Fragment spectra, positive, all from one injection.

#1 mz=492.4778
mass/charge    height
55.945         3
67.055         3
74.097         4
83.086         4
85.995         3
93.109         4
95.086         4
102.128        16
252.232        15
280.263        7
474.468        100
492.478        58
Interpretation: Tentative composition C32H62NO2+. (p = 0.79).
Assigned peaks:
  492.478 = precursor
  474.468 = C32H60NO+ (H2O lost)
  252.232 = C16H30NO+
  102.128 = C6H16N+
  83.086 = C6H11+
  74.097 = C4H12N+

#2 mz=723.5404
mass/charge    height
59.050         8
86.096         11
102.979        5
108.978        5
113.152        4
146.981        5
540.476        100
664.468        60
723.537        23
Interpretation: [M+Na]+ of SM 34:2;O2, C39H77N2O6P. (p = 0.97).
Assigned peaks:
  723.537 = precursor
  664.468 = C36H68NNaO6P+ (C3H9N lost)
  540.476 = C34H63NNaO2+
  86.096 = C5H12N+
  59.050 = C3H7O+

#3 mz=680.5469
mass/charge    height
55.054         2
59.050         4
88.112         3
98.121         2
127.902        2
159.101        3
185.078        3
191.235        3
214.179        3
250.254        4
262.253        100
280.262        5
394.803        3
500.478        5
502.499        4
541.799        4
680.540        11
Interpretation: Likely formula C40H75NO8 ([M+H-H2O]+, ion C40H74NO7+). Class: Sphingolipids. (p = 0.96).
Assigned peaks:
  680.540 = precursor
  262.253 = C18H32N+
  59.050 = C3H7O+

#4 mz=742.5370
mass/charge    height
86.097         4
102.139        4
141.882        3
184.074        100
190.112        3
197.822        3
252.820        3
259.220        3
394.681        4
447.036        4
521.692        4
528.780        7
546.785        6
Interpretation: The ion is C41H77NO8P+. (p = 0.99).
Assigned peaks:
  184.074 = C5H15NO4P+
  86.097 = C5H12N+

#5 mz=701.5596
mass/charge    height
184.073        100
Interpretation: Likely formula C39H77N2O6P ([M+H]+, ion C39H78N2O6P+). Class: Sphingolipids. (p = 1.00).
Assigned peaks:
  184.073 = C5H15NO4P+

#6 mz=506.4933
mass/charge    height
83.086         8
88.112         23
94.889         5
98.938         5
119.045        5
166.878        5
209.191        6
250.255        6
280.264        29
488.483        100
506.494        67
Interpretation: Level 4: C33H64NO2+.
Assigned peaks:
  506.494 = precursor
  488.483 = C33H62NO+ (H2O lost)
  280.264 = C18H34NO+
  209.191 = C14H25O+
  88.112 = C5H14N+
  83.086 = C6H11+

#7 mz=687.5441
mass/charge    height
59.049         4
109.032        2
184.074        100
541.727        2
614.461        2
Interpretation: Lipid: SM 33:2;O2 (C38H75N2O6P, [M+H]+).
Assigned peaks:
  184.074 = C5H15NO4P+

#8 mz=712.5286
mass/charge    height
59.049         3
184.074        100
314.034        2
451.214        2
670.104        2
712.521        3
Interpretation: ether phosphatidylcholine; PC O-32:4; C40H74NO7P; [M+H]+. Only the total of carbons and double bonds is known.
Assigned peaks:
  712.521 = precursor
  184.074 = C5H15NO4P+

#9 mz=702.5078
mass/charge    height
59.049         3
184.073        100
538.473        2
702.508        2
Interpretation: PC 30:2, C38H72NO8P, [M+H]+; phosphatidylcholine by its class-specific fragments.
Assigned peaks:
  702.508 = precursor
  184.073 = C5H15NO4P+

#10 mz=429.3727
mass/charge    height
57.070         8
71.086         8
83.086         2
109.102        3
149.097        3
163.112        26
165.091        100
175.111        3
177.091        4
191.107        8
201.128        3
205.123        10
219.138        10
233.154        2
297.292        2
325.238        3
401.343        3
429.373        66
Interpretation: The ion is C29H49O2+. Class: Prenol lipids. (p = 0.98).
Structure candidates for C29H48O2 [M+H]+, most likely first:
  Cc1c(C)c2c(c(C)c1O)CCC(C)(C=CCC(C)CCCC(C)CCCC(C)C)O2, p=0.26
  something else, p=0.74
Assigned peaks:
  429.373 = precursor
  219.138 = C14H19O2+
  205.123 = C13H17O2+
  191.107 = C12H15O2+
  165.091 = C10H13O2+
  163.112 = C11H15O+
  71.086 = C5H11+
  57.070 = C4H9+

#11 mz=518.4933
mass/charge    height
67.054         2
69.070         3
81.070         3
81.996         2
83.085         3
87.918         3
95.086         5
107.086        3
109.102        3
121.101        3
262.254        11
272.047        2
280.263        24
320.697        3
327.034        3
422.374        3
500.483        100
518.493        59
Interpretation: Tentative composition C34H64NO2+. (p = 0.75).
Assigned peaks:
  518.493 = precursor
  500.483 = C34H62NO+ (H2O lost)
  280.263 = C18H34NO+
  262.254 = C18H32N+
  95.086 = C7H11+

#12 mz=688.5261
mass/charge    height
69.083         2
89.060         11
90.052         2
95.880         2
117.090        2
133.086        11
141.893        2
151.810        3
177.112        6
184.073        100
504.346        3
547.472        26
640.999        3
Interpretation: Lipid: PC O-30:2 (C38H74NO7P, [M+H]+).
Assigned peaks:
  547.472 = C35H63O4+
  184.073 = C5H15NO4P+

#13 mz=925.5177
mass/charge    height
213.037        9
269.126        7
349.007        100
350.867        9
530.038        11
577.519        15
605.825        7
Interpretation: Not annotated.

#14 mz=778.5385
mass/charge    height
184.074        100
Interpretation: phosphatidylcholine; PC 36:6; C44H76NO8P; [M+H]+.
Assigned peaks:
  184.074 = C5H15NO4P+

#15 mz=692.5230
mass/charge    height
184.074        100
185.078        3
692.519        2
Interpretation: phosphatidylcholine; PC 29:0; C37H74NO8P; [M+H]+.
Assigned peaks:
  692.519 = precursor
  184.074 = C5H15NO4P+

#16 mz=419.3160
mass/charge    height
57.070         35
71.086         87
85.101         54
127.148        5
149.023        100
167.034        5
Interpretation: Level 4: C26H42O4 | [M+H]+.
Assigned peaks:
  167.034 = C8H7O4+
  149.023 = C8H5O3+
  127.148 = C9H19+
  85.101 = C6H13+
  71.086 = C5H11+
  57.070 = C4H9+

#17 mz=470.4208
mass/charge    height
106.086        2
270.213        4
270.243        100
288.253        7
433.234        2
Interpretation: Likely formula C28H55NO4 ([M+H]+, ion C28H56NO4+). Class: Fatty Acyls. (p = 0.99).
Structure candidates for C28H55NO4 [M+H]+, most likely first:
  2-[dodecanoyl(2-hydroxyethyl)amino]ethyl dodecanoate, CCCCCCCCCCCC(=O)OCCN(CCO)C(=O)CCCCCCCCCCC, p=0.43
  2-(2-dodecanoyloxyethylamino)ethyl dodecanoate, CCCCCCCCCCCC(=O)OCCNCCOC(=O)CCCCCCCCCCC, p=0.08
  something else, p=0.49
Assigned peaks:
  288.253 = C16H34NO3+
  270.243 = C16H32NO2+

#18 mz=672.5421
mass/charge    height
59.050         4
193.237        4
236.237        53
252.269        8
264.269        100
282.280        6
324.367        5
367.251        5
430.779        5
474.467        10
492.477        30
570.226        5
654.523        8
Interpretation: HexCer 32:1;O2, C38H73NO8, [M+H]+; hexosylceramide by its class-specific fragments.
Assigned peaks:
  492.477 = C32H62NO2+
  474.467 = C32H60NO+
  282.280 = C18H36NO+
  264.269 = C18H34N+
  252.269 = C17H34N+
  236.237 = C16H30N+

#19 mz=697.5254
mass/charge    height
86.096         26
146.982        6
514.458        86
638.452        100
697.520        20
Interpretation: [M+Na]+ of SM 32:1;O2, C37H75N2O6P. (p = 0.95).
Assigned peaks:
  697.520 = precursor
  638.452 = C34H66NNaO6P+ (C3H9N lost)
  514.458 = C32H61NNaO2+
  146.982 = C2H5NaO4P+
  86.096 = C5H12N+

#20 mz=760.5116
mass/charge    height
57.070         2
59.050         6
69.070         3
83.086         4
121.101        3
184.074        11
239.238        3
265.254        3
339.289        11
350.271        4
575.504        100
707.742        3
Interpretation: PS 34:2, C40H74NO10P, [M+H]+; phosphatidylserine by its class-specific fragments.
Assigned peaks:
  575.504 = C37H67O4+
  350.271 = C21H36NO3+
  339.289 = C21H39O3+
  59.050 = C3H7O+

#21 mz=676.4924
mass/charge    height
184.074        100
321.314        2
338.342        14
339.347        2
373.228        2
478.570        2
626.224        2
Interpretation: phosphatidylcholine; PC 28:1; C36H70NO8P; [M+H]+.
Assigned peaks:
  338.342 = C22H44NO+
  184.074 = C5H15NO4P+

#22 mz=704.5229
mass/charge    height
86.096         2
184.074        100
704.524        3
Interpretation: [M+H]+ of PC 30:1, C38H74NO8P. (p = 0.98).
Assigned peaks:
  704.524 = precursor
  184.074 = C5H15NO4P+

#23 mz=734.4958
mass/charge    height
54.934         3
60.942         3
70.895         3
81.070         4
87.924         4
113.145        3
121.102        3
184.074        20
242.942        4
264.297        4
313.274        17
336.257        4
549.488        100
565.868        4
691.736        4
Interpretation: Fragments are those of a phosphatidylserine. Mass fits PS 32:1, C38H72NO10P, as [M+H]+.
Assigned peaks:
  549.488 = C35H65O4+
  313.274 = C19H37O3+

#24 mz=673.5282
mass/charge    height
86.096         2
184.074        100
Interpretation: SM 32:2;O2, C37H73N2O6P, [M+H]+; sphingomyelin by its class-specific fragments.
Assigned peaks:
  184.074 = C5H15NO4P+

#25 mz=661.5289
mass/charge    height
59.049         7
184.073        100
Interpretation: [M+H]+ of SM 31:1;O2, C36H73N2O6P (rule-based lipid annotation).
Assigned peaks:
  184.073 = C5H15NO4P+
  59.049 = C3H7O+

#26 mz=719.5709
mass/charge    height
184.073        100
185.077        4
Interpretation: Likely formula C39H79N2O7P ([M+H]+, ion C39H80N2O7P+). (p = 0.91).
Assigned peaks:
  184.073 = C5H15NO4P+

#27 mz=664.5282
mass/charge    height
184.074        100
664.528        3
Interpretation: [M+H]+ of PC O-28:0, C36H74NO7P. (p = 0.99).
Assigned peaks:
  664.528 = precursor
  184.074 = C5H15NO4P+

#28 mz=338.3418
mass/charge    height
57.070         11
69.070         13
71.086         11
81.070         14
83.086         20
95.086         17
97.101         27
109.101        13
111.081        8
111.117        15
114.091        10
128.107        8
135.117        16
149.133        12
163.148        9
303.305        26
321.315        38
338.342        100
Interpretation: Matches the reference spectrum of FA 22:1 amide: C22H43NO, ion [M+H]+.
Assigned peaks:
  338.342 = precursor
  321.315 = C22H41O+ (NH3 lost)
  303.305 = C22H39+ (H2O + NH3 lost)
  163.148 = C12H19+
  149.133 = C11H17+
  135.117 = C10H15+
  128.107 = C7H14NO+
  114.091 = C6H12NO+
  111.117 = C8H15+
  111.081 = C7H11O+
  109.101 = C8H13+
  97.101 = C7H13+
  95.086 = C7H11+
  83.086 = C6H11+
  81.070 = C6H9+
  71.086 = C5H11+
  69.070 = C5H9+
  57.070 = C4H9+

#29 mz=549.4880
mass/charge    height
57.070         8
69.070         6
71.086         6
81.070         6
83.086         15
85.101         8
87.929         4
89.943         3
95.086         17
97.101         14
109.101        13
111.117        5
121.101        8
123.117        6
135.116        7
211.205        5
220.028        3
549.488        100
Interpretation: The ion is C35H65O4+. (p = 0.99).
Assigned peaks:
  549.488 = precursor
  135.116 = C10H15+
  123.117 = C9H15+
  121.101 = C9H13+
  111.117 = C8H15+
  109.101 = C8H13+
  97.101 = C7H13+
  95.086 = C7H11+
  85.101 = C6H13+
  83.086 = C6H11+
  81.070 = C6H9+
  71.086 = C5H11+
  69.070 = C5H9+
  57.070 = C4H9+

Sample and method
Sample origin: Homo sapiens
Acquired on: Thermo Q Exactive Orbitrap
Preparation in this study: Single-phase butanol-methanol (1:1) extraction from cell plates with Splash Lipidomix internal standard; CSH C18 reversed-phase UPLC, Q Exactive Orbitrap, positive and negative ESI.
This injection: material: LNCaP AI cells; extract: butanol-methanol (1:1); strain: LNCaP AI; method: positive polarity, reversed-phase C18; chromatography: Reversed phase; Acquity CSH C18 (100 x 2.1mm, 1.7um)
Data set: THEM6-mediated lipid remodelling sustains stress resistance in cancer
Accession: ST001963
